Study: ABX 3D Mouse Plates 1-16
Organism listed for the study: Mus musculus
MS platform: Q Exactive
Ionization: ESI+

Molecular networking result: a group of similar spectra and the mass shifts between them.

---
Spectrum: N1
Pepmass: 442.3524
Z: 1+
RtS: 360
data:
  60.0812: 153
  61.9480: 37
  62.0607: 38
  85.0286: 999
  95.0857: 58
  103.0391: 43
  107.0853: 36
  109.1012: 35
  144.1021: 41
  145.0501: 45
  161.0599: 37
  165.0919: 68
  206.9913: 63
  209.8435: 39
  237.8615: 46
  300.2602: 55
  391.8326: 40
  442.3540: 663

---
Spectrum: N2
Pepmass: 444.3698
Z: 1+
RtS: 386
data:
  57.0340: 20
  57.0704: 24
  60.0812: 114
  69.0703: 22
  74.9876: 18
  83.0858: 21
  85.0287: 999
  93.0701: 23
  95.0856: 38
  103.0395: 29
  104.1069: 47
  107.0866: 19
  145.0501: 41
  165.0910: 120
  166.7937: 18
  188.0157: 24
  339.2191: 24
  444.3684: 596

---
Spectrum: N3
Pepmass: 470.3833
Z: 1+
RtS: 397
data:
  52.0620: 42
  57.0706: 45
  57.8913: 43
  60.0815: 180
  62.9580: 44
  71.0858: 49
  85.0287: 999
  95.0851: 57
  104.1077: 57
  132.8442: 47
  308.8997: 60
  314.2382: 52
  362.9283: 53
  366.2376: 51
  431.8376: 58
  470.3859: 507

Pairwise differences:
N1 to N2: +2.0173, +H2
N2 to N3: +26.0135, +C2H2

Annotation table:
N2: Fragment formulas: 165.0910 C10H13O2+, 85.0287 C4H5O2+. Level 3: CAR 18:0;O | C25H49NO5 | [M+H]+.
N1: [M+H]+ of CAR 18:1;O, C25H47NO5 (rule-based lipid annotation). Only the carbons, unsaturation and extra oxygens of the chain are known.
N3: [M+H]+ of CAR 20:1;O, C27H51NO5 (rule-based lipid annotation).
